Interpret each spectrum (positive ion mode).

dict(SpectrumId="S1", Z="1+", SelectedIonMz=340.2589, mass=np.array([55.0544,66.9446,69.0696,70.0448,83.0854,100.1119,114.0912,137.9449,162.1293,185.0406,196.1687,201.0122,209.1649,213.1961,247.2354,322.2484,340.2585]), height=np.array([7,5,11,5,11,75,23,6,6,6,14,6,8,33,7,43,100]), ann=["C4H7+","","C5H9+","","C6H11+","C6H14N+","C6H12NO+","","","","C12H22NO+ loss of C6H12N2O2","","C12H21N2O+ loss of C6H13NO2","C12H25N2O+ loss of C6H9NO2","","C18H32N3O2+ loss of H2O","C18H34N3O3+ precursor"])
ID: Ion C18H34N3O3+, likely [M+H]+ of C18H33N3O3; structure open. Eluted at 4.1 min.
Ranked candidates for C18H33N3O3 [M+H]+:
- O=C1CCCCCNC(=O)CCCCC(=O)NCCCCCCN1 (in silico): 0.19
- O=C1CCCCCNC(=O)CCCCCNC(=O)CCCCCN1: 0.07
- something else: 0.74

dict(SpectrumId="S2", Z="1+", SelectedIonMz=248.1641, mass=np.array([54.0222,91.0637,93.0697,100.1117,116.0870,121.0642,149.0594,212.0180,248.1639]), height=np.array([5,7,8,34,6,7,100,6,57]), ann=["","","C7H9+ loss of C8H13NO2","C6H14N+ loss of C9H8O2","","C8H9O+ loss of C7H13NO","C9H9O2+ loss of C6H13N","","C15H22NO2+ precursor"])
ID: Ion C15H22NO2+, likely [M+H]+ of C15H21NO2; structure open. Eluted at 4.2 min.

dict(SpectrumId="S3", Z="1+", SelectedIonMz=194.0845, mass=np.array([58.0652,59.0493,72.0443,88.0214,89.0597,106.0319,107.0490,132.0476,135.0438]), height=np.array([7,4,92,23,7,30,5,100,31]), ann=["C3H8N+ loss of C4H8O3S","C3H7O+ loss of C4H9NO2S","C3H6NO+ loss of C4H10O2S","C3H6NS+ loss of C4H10O3","C4H9O2+ loss of C3H7NOS","C3H8NOS+ loss of C4H8O2","C7H7O+ loss of H9NO2S","C5H10NOS+ loss of C2H6O2",""])
ID: Ion C7H16NO3S+, likely [M+H]+ of C7H15NO3S; structure open. Eluted at 4.3 min.
Ranked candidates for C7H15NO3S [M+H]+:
- CN(C)C(=S)OCCOCCO (in silico): 0.10
- CC(OCCO)SC(=O)N(C)C (in silico): 0.03
- something else: 0.87

dict(SpectrumId="S4", Z="1+", SelectedIonMz=285.0202, mass=np.array([59.0205,65.0386,68.0189,92.0494,99.0440,108.0441,110.0598,156.0109,213.9408,234.1219,285.0204]), height=np.array([5,12,6,61,6,68,9,100,5,5,30]), ann=["","C5H5+","","C6H6N+ loss of C4H4ClN3O2S","","C6H6NO+ loss of C4H4ClN3OS","C6H8NO+ loss of C4H2ClN3OS","C6H6NO2S+ loss of C4H4ClN3","","","C10H10ClN4O2S+ precursor"])
ID: Level 2: Sulfachloropyridazine | C10H9ClN4O2S | [M+H]+ | Nc1ccc(S(=O)(=O)Nc2ccc(Cl)nn2)cc1. Eluted at 4.3 min.

dict(SpectrumId="S5", Z="1+", SelectedIonMz=352.1232, mass=np.array([60.0445,60.0922,67.0542,112.0388,121.0285,122.0591,123.0442,138.0548,150.0549,151.0385,178.0497,179.0334,196.0605,238.0715,270.0897,272.1059,274.0901,306.8769,316.1021,334.1125,337.0504]), height=np.array([28,17,24,24,42,24,20,29,28,80,35,100,28,23,98,28,25,18,80,61,21]), ann=["C2H6NO+","","C5H7+","C5H6NO2+","C7H5O2+","C7H8NO+","C7H7O2+","C7H8NO2+","C8H8NO2+","C8H7O3+","C9H8NO3+ loss of C4H14O7","C9H7O4+ loss of C4H15NO6","","C11H12NO5+ loss of C2H10O5","","","","","C13H18NO8+ loss of 2 H2O","C13H20NO9+ loss of H2O",""])
ID: Ion C13H22NO10+, likely [M+H]+ of C13H21NO10; structure open. Eluted at 4.4 min.
Ranked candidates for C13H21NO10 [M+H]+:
- N-Acetyl-9-O-acetylneuraminic acid, CC(=O)NC1C(O)CC(O)(C(=O)O)OC1C(O)C(O)COC(C)=O: 0.24
- 7-O-Acetyl-N-acetylneuraminic acid, CC(=O)NC1C(O)CC(O)(C(=O)O)OC1C(OC(C)=O)C(O)CO: 0.11
- CC(=O)NC1C(O)CC(O)(C(=O)O)OC1C(O)C(CO)OC(C)=O: 0.04
- something else: 0.61

dict(SpectrumId="S6", Z="1+", SelectedIonMz=217.1068, mass=np.array([53.8962,55.0544,59.0492,73.8829,83.0490,85.0646,87.0437,89.0230,89.0596,101.0597,111.0439,113.0593,127.0754,129.0544,147.0651,155.0701,173.0807,199.0962,217.1068]), height=np.array([2,25,3,2,43,3,4,4,17,22,85,7,10,23,3,100,87,10,90]), ann=["","C4H7+ loss of C6H10O5","","","C5H7O+ loss of C5H10O4","","","","C4H9O2+ loss of C6H8O3","C5H9O2+ loss of C5H8O3","C6H7O2+ loss of C4H10O3","C6H9O2+ loss of C4H8O3","C7H11O2+ loss of C3H6O3","C6H9O3+ loss of C4H8O2","","C8H11O3+ loss of C2H6O2","C8H13O4+ loss of C2H4O","C10H15O4+ loss of H2O","C10H17O5+ precursor"])
ID: Ion formula C10H17O5+; adduct and structure open. Eluted at 4.5 min.

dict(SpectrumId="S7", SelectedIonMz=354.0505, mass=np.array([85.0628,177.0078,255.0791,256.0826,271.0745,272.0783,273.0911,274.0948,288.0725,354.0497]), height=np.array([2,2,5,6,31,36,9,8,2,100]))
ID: No annotation. Eluted at 4.6 min.

dict(SpectrumId="S8", Z="1+", SelectedIonMz=149.0232, mass=np.array([59.0129,65.0386,72.0144,84.9207,95.0490,97.9944,105.0333,108.0444,121.0281,121.0391,149.0231]), height=np.array([4,12,5,5,7,5,100,5,20,9,75]), ann=["","C5H5+ loss of C3O3","","","","","C7H5O+ loss of CO2","","C7H5O2+ loss of CO","","C8H5O3+ precursor"])
ID: Ion formula C8H5O3+; adduct and structure open. Eluted at 4.9 min.

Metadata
MS platform: Q Exactive
Run type: blank
Project: BAAT knockout mouse metabolome
